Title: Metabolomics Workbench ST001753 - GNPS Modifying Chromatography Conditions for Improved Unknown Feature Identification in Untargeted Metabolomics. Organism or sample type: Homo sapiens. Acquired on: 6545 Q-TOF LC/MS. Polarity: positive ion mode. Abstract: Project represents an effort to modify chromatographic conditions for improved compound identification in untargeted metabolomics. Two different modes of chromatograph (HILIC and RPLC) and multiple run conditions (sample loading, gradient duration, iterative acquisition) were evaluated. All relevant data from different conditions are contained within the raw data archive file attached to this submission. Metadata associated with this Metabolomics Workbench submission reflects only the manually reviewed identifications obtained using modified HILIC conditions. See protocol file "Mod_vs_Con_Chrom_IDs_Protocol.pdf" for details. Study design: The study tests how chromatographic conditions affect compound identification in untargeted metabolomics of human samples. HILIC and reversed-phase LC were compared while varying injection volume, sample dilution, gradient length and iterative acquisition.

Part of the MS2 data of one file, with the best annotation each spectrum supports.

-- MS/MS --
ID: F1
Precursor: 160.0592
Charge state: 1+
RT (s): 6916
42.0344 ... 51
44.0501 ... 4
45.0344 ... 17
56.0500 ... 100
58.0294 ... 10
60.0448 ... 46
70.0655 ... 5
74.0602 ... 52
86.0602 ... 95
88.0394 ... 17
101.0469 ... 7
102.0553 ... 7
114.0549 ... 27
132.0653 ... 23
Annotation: The ion is C6H10NO4+. Class: Carboxylic acids and derivatives.
Annotated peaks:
42.0344 C2H4N+
44.0501 C2H6N+
45.0344 C2H5O+
56.0500 C3H6N+
58.0294 C2H4NO+
60.0448 C2H6NO+
70.0655 C4H8N+
74.0602 C3H8NO+
86.0602 C4H8NO+
88.0394 C3H6NO2+
102.0553 C4H8NO2+
114.0549 C5H8NO2+
132.0653 C5H10NO3+

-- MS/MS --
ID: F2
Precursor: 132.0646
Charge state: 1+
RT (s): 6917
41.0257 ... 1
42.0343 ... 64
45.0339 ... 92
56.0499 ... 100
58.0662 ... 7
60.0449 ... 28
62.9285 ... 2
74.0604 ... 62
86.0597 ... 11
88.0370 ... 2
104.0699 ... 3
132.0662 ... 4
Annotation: The ion is C5H10NO3+. Possibly an in-source product of F1.
Annotated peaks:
42.0343 C2H4N+
45.0339 C2H5O+
56.0499 C3H6N+
58.0662 C3H8N+
60.0449 C2H6NO+
74.0604 C3H8NO+
86.0597 C4H8NO+
132.0662 precursor

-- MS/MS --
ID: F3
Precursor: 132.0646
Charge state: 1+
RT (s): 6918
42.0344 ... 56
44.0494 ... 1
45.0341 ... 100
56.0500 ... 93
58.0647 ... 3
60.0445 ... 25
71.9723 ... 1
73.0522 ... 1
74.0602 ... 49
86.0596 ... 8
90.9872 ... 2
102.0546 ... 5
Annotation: The ion is C5H10NO3+.
Annotated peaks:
42.0344 C2H4N+
45.0341 C2H5O+
56.0500 C3H6N+
60.0445 C2H6NO+
74.0602 C3H8NO+
86.0596 C4H8NO+
102.0546 C4H8NO2+

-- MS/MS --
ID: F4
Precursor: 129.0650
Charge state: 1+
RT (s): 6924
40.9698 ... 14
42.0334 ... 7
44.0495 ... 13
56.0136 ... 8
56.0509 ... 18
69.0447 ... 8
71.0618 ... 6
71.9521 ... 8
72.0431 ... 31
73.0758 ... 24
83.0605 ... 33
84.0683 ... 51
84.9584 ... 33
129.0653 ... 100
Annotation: The ion is C5H9N2O2+.
Annotated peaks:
42.0334 C2H4N+
44.0495 C2H6N+
56.0136 C2H2NO+
56.0509 C3H6N+
69.0447 C3H5N2+
71.0618 C3H7N2+
72.0431 C3H6NO+
73.0758 C3H9N2+
83.0605 C4H7N2+
129.0653 precursor
Chance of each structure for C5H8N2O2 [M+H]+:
imidazolidine-1,3-dicarbaldehyde, O=CN1CCN(C=O)C1 (0.07)
2-(2,3-dihydro-1H-imidazol-4-yl)acetic acid, O=C(O)CC1=CNCN1 (0.06)
2-(4,5-dihydroimidazol-1-yl)acetic acid, O=C(O)CN1C=NCC1 (in silico) (0.04)
not listed (0.83)

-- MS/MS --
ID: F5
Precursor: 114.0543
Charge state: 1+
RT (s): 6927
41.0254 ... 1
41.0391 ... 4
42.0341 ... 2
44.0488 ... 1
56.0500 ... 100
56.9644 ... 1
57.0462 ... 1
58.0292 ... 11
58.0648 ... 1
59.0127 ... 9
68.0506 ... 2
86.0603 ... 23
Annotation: The ion is C5H8NO2+.
Annotated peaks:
56.0500 C3H6N+
58.0292 C2H4NO+
59.0127 C2H3O2+
86.0603 C4H8NO+

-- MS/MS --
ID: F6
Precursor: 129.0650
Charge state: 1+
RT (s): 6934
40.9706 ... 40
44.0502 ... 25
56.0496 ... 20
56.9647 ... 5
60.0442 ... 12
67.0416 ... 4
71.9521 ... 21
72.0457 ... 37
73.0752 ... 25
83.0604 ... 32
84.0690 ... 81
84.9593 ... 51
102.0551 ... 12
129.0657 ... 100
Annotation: The ion is C5H9N2O2+.
Annotated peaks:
44.0502 C2H6N+
56.0496 C3H6N+
60.0442 C2H6NO+
72.0457 C3H6NO+
73.0752 C3H9N2+
83.0604 C4H7N2+
102.0551 C4H8NO2+
129.0657 precursor
Chance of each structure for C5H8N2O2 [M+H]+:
imidazolidine-1,3-dicarbaldehyde, O=CN1CCN(C=O)C1 (0.07)
2-(2,3-dihydro-1H-imidazol-4-yl)acetic acid, O=C(O)CC1=CNCN1 (0.06)
2-(4,5-dihydroimidazol-1-yl)acetic acid, O=C(O)CN1C=NCC1 (in silico) (0.04)
not listed (0.83)

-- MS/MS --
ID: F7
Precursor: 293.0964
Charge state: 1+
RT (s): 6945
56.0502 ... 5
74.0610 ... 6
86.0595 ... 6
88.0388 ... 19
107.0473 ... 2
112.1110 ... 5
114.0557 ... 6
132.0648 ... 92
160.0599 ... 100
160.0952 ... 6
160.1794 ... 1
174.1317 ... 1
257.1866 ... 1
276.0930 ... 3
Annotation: Putatively EDTA (C10H16N2O8, [M+H]+): O=C(O)CN(CCN(CC(=O)O)CC(=O)O)CC(=O)O. Belongs to Organic acids and derivatives / Carboxylic acids and derivatives.
Annotated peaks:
56.0502 C3H6N+
74.0610 C3H8NO+
86.0595 C4H8NO+
88.0388 C3H6NO2+
114.0557 C5H8NO2+
132.0648 C5H10NO3+
160.0599 C6H10NO4+

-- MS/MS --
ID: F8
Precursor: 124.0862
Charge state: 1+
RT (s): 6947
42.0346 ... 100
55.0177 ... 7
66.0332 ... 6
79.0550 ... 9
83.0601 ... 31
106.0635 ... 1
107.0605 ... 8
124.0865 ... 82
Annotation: The ion is C6H10N3+.
Annotated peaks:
42.0346 C2H4N+
66.0332 C4H4N+
83.0601 C4H7N2+
107.0605 C6H7N2+
124.0865 precursor

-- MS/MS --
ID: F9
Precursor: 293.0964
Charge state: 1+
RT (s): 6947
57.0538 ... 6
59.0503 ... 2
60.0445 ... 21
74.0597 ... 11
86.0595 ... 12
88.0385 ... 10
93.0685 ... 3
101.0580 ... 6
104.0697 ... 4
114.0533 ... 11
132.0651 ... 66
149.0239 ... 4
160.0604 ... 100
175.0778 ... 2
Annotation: [M+H]+, C10H16N2O8, OC(=O)CN(CCN(CC(=O)O)CC(=O)O)CC(=O)O, EDTA [level 2]. Class: Organic acids and derivatives / Carboxylic acids and derivatives.
Annotated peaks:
60.0445 C2H6NO+
74.0597 C3H8NO+
86.0595 C4H8NO+
88.0385 C3H6NO2+
104.0697 C4H10NO2+
114.0533 C5H8NO2+
132.0651 C5H10NO3+
160.0604 C6H10NO4+

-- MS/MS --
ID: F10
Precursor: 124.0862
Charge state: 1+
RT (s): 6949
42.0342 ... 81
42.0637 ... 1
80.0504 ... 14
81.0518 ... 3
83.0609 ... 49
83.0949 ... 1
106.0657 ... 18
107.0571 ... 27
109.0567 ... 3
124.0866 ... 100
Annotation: The ion is C6H10N3+.
Annotated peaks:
42.0342 C2H4N+
80.0504 C5H6N+
83.0609 C4H7N2+
124.0866 precursor

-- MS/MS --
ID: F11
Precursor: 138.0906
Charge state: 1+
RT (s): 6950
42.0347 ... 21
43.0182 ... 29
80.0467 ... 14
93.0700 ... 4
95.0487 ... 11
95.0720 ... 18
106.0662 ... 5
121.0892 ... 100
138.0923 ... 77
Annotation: The ion is C8H12NO+.
Annotated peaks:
42.0347 C2H4N+
43.0182 C2H3O+
93.0700 C7H9+
95.0487 C6H7O+
106.0662 C7H8N+
138.0923 precursor
Chance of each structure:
2,4,6-Trimethylpyridine 1-oxide, Cc1cc(C)[n+]([O-])c(C)c1 as [M+H]+ (0.24)
1-hydroxy-2,4,5-trimethylpyridin-1-ium, Cc1cc(C)[n+](O)cc1C as [M]+ (0.13)
1-hydroxy-2,3,6-trimethylpyridin-1-ium, Cc1ccc(C)[n+](O)c1C as [M]+ (0.09)
1-hydroxy-2,3,4-trimethylpyridin-1-ium, Cc1cc[n+](O)c(C)c1C as [M]+ (0.07)
2,3,5-trimethyl-1-oxidopyridin-1-ium, Cc1cc(C)c(C)[n+]([O-])c1 as [M+H]+ (0.04)
not listed (0.43)

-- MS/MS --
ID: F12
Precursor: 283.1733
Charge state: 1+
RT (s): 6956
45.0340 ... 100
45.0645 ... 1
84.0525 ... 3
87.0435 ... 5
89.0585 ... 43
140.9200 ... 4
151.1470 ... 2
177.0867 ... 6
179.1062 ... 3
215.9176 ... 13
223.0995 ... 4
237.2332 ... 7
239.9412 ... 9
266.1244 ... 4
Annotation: Hexaethylene glycol, OCCOCCOCCOCCOCCOCCO; C12H26O7, [M+H]+. No standard was run. Class: Organooxygen compounds.
Annotated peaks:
45.0340 C2H5O+
87.0435 C4H7O2+
89.0585 C4H9O2+
Chance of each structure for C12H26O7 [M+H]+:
Hexaethylene glycol, OCCOCCOCCOCCOCCOCCO (0.92)
not listed (0.08)

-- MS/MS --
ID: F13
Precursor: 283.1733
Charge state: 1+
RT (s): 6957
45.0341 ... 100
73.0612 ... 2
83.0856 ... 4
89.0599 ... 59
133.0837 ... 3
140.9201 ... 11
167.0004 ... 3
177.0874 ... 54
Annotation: Hexaethylene glycol, OCCOCCOCCOCCOCCOCCO; C12H26O7, [M+H]+. No standard was run. Class: Organooxygen compounds.
Annotated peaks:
45.0341 C2H5O+
89.0599 C4H9O2+
Chance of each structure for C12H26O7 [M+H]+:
Hexaethylene glycol, OCCOCCOCCOCCOCCOCCO (0.95)
not listed (0.05)

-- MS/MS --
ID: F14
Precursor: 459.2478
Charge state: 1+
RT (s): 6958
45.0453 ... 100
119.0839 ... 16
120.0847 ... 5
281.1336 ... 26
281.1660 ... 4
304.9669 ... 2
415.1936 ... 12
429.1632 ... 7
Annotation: No confident match or formula.

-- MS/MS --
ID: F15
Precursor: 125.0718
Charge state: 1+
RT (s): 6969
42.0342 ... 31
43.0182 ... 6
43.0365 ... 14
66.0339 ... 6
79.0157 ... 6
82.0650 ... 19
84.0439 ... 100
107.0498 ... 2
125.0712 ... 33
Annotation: The ion is C6H9N2O+.
Annotated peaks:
42.0342 C2H4N+
43.0182 C2H3O+
66.0339 C4H4N+
82.0650 C5H8N+
84.0439 C4H6NO+
125.0712 precursor

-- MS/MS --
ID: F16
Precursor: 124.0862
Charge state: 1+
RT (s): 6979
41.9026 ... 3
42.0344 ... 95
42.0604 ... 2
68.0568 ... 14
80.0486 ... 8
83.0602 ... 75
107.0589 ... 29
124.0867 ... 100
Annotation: The ion is C6H10N3+.
Annotated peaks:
42.0344 C2H4N+
80.0486 C5H6N+
83.0602 C4H7N2+
107.0589 C6H7N2+
124.0867 precursor

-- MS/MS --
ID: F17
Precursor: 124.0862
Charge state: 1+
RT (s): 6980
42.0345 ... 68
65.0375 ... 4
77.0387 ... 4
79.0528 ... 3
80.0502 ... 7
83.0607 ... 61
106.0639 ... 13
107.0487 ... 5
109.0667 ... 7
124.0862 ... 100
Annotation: The ion is C6H10N3+.
Annotated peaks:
42.0345 C2H4N+
65.0375 C5H5+
80.0502 C5H6N+
83.0607 C4H7N2+
124.0862 precursor

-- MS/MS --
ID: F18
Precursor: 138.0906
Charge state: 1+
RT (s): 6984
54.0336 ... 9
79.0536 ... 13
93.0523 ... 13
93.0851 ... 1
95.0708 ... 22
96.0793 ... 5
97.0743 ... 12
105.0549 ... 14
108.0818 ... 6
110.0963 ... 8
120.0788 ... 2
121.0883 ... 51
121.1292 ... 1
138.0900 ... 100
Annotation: The ion is C8H12NO+.
Annotated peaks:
54.0336 C3H4N+
79.0536 C6H7+
96.0793 C6H10N+
108.0818 C7H10N+
110.0963 C7H12N+
138.0900 precursor
Chance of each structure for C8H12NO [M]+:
1-hydroxy-3,4,5-trimethylpyridin-1-ium, Cc1c[n+](O)cc(C)c1C (0.19)
1-hydroxy-2,3,6-trimethylpyridin-1-ium, Cc1ccc(C)[n+](O)c1C (0.17)
1-hydroxy-2,3,4-trimethylpyridin-1-ium, Cc1cc[n+](O)c(C)c1C (0.13)
1-hydroxy-2,4,6-trimethylpyridin-1-ium, Cc1cc(C)[n+](O)c(C)c1 (0.11)
1-hydroxy-2,4,5-trimethylpyridin-1-ium, Cc1cc(C)[n+](O)cc1C (0.04)
not listed (0.36)

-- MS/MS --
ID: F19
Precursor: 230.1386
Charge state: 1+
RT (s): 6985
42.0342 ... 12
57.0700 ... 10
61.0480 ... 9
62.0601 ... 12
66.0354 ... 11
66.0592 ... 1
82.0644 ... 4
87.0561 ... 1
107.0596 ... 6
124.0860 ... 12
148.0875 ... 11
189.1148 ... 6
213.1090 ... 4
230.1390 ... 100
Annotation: Tentative composition C12H16N5+.
Annotated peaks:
42.0342 C2H4N+
57.0700 C4H9+
66.0354 C4H4N+
82.0644 C5H8N+
107.0596 C6H7N2+
124.0860 C6H10N3+
148.0875 C8H10N3+
189.1148 C10H13N4+
230.1390 precursor

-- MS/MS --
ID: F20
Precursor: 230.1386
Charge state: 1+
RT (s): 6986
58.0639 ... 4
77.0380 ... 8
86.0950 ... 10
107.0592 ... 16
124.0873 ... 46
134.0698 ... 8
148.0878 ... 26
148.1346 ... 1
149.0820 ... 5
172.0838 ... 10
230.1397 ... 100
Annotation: The ion is C12H16N5+. Class: Diazines.
Annotated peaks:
58.0639 C3H8N+
77.0380 C6H5+
86.0950 C5H12N+
107.0592 C6H7N2+
124.0873 C6H10N3+
134.0698 C7H8N3+
148.0878 C8H10N3+
149.0820 C7H9N4+
230.1397 precursor

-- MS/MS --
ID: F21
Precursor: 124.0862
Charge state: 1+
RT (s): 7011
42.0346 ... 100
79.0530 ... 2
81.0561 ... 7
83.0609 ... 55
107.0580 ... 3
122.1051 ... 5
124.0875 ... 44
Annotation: The ion is C6H10N3+.
Annotated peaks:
42.0346 C2H4N+
83.0609 C4H7N2+
124.0875 precursor

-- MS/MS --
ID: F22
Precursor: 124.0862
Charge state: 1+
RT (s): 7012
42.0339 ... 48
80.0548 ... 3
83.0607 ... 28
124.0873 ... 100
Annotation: The ion is C6H10N3+.
Annotated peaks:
42.0339 C2H4N+
83.0607 C4H7N2+
124.0873 precursor

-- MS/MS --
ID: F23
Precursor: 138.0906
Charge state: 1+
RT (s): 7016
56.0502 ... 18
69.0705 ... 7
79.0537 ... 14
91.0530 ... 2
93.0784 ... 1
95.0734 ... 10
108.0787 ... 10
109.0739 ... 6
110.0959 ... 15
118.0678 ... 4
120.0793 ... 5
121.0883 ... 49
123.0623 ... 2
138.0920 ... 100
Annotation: The ion is C8H12NO+.
Annotated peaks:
56.0502 C3H6N+
69.0705 C5H9+
79.0537 C6H7+
110.0959 C7H12N+
120.0793 C8H10N+
138.0920 precursor
Chance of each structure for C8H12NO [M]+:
1-hydroxy-3,4,5-trimethylpyridin-1-ium, Cc1c[n+](O)cc(C)c1C (0.19)
1-hydroxy-2,3,6-trimethylpyridin-1-ium, Cc1ccc(C)[n+](O)c1C (0.17)
1-hydroxy-2,3,4-trimethylpyridin-1-ium, Cc1cc[n+](O)c(C)c1C (0.13)
1-hydroxy-2,4,6-trimethylpyridin-1-ium, Cc1cc(C)[n+](O)c(C)c1 (0.11)
1-hydroxy-2,4,5-trimethylpyridin-1-ium, Cc1cc(C)[n+](O)cc1C (0.04)
not listed (0.36)

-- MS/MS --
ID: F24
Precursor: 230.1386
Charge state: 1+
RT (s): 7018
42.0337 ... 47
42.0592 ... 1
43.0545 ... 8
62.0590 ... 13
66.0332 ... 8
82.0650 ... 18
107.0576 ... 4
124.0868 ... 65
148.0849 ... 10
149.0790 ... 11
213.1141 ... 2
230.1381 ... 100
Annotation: The ion is C12H16N5+. Class: Diazines.
Annotated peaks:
42.0337 C2H4N+
43.0545 C3H7+
66.0332 C4H4N+
82.0650 C5H8N+
124.0868 C6H10N3+
230.1381 precursor

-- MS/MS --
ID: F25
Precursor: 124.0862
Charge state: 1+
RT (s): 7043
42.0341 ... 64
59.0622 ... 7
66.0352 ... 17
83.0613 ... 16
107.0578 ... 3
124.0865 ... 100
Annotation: The ion is C6H10N3+.
Annotated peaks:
42.0341 C2H4N+
66.0352 C4H4N+
83.0613 C4H7N2+
124.0865 precursor

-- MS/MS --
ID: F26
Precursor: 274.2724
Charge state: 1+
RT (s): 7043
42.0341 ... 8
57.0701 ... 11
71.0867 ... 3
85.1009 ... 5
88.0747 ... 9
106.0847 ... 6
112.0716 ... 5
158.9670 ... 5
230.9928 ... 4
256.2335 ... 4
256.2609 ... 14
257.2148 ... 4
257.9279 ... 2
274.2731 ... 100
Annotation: C16H36NO2+; most likely C16H35NO2 as [M+H]+. No structure assigned.
Annotated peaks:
42.0341 C2H4N+
57.0701 C4H9+
71.0867 C5H11+
85.1009 C6H13+
88.0747 C4H10NO+
106.0847 C4H12NO2+
256.2609 C16H34NO+
274.2731 precursor
Chance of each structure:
Lauryldiethanolamine, CCCCCCCCCCCCN(CCO)CCO as [M+H]+ (0.39)
Palmitic acid, CCCCCCCCCCCCCCCC(=O)O as [M+NH4]+ (0.07)
not listed (0.54)

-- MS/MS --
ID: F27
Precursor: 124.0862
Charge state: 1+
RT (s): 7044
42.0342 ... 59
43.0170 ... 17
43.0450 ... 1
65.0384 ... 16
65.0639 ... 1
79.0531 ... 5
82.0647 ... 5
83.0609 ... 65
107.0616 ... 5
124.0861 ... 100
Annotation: The ion is C6H10N3+.
Annotated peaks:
42.0342 C2H4N+
65.0384 C5H5+
82.0647 C5H8N+
83.0609 C4H7N2+
107.0616 C6H7N2+
124.0861 precursor

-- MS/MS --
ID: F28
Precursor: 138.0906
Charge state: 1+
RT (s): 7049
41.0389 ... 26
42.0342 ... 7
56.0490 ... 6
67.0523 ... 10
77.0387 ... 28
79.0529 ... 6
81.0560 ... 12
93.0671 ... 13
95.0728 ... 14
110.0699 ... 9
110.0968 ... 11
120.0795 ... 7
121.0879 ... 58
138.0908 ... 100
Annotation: C8H12NO+; most likely C8H11NO as [M+H]+. No structure assigned.
Annotated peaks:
41.0389 C3H5+
42.0342 C2H4N+
56.0490 C3H6N+
77.0387 C6H5+
79.0529 C6H7+
110.0968 C7H12N+
120.0795 C8H10N+
138.0908 precursor
Chance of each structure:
2,4,6-Trimethylpyridine 1-oxide, Cc1cc(C)[n+]([O-])c(C)c1 as [M+H]+ (0.25)
1-hydroxy-2,4,5-trimethylpyridin-1-ium, Cc1cc(C)[n+](O)cc1C as [M]+ (0.13)
1-hydroxy-2,3,6-trimethylpyridin-1-ium, Cc1ccc(C)[n+](O)c1C as [M]+ (0.09)
1-hydroxy-2,3,4-trimethylpyridin-1-ium, Cc1cc[n+](O)c(C)c1C as [M]+ (0.07)
2,3,5-trimethyl-1-oxidopyridin-1-ium, Cc1cc(C)c(C)[n+]([O-])c1 as [M+H]+ (0.04)
not listed (0.42)

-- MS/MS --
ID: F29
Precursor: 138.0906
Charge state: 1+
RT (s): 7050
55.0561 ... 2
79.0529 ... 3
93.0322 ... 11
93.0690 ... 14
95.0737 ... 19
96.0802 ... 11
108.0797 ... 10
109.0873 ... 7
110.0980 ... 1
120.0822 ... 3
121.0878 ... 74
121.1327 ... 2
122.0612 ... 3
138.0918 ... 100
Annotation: C8H12NO+; most likely C8H11NO as [M+H]+. No structure assigned.
Annotated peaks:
79.0529 C6H7+
93.0322 C6H5O+
93.0690 C7H9+
96.0802 C6H10N+
108.0797 C7H10N+
120.0822 C8H10N+
138.0918 precursor
Chance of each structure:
2,4,6-Trimethylpyridine 1-oxide, Cc1cc(C)[n+]([O-])c(C)c1 as [M+H]+ (0.25)
1-hydroxy-2,4,5-trimethylpyridin-1-ium, Cc1cc(C)[n+](O)cc1C as [M]+ (0.13)
1-hydroxy-2,3,6-trimethylpyridin-1-ium, Cc1ccc(C)[n+](O)c1C as [M]+ (0.09)
1-hydroxy-2,3,4-trimethylpyridin-1-ium, Cc1cc[n+](O)c(C)c1C as [M]+ (0.07)
2,3,5-trimethyl-1-oxidopyridin-1-ium, Cc1cc(C)c(C)[n+]([O-])c1 as [M+H]+ (0.04)
not listed (0.42)

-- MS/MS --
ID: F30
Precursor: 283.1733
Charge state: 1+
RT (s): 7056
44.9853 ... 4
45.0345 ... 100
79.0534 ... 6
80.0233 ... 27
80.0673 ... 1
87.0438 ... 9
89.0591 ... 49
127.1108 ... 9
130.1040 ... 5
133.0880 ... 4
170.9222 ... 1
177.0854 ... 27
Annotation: Hexaethylene glycol, OCCOCCOCCOCCOCCOCCO; C12H26O7, [M+H]+. No standard was run. Class: Organooxygen compounds.
Annotated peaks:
45.0345 C2H5O+
79.0534 C6H7+
87.0438 C4H7O2+
89.0591 C4H9O2+
127.1108 C8H15O+
Chance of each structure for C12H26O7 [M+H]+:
Hexaethylene glycol, OCCOCCOCCOCCOCCOCCO (0.93)
not listed (0.07)

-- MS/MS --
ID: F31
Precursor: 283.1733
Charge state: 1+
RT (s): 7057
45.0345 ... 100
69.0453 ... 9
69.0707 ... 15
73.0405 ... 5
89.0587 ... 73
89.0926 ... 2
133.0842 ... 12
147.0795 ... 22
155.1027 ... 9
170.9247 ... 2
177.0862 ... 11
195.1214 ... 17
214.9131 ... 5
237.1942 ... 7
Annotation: Hexaethylene glycol, OCCOCCOCCOCCOCCOCCO; C12H26O7, [M+H]+. No standard was run. Class: Organooxygen compounds.
Annotated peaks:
45.0345 C2H5O+
69.0707 C5H9+
89.0587 C4H9O2+
133.0842 C6H13O3+
147.0795 C10H11O+
195.1214 C8H19O5+
Chance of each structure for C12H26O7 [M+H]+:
Hexaethylene glycol, OCCOCCOCCOCCOCCOCCO (0.92)
not listed (0.08)

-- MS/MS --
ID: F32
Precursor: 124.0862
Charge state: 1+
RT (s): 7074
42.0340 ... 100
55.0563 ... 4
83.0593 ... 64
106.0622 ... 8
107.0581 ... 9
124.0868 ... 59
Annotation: The ion is C6H10N3+.
Annotated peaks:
42.0340 C2H4N+
83.0593 C4H7N2+
124.0868 precursor

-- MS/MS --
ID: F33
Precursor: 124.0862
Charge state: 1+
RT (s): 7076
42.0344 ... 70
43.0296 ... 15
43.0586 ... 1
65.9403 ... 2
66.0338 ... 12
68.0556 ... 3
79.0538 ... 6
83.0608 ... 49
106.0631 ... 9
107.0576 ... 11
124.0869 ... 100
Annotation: The ion is C6H10N3+.
Annotated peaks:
42.0344 C2H4N+
66.0338 C4H4N+
83.0608 C4H7N2+
124.0869 precursor
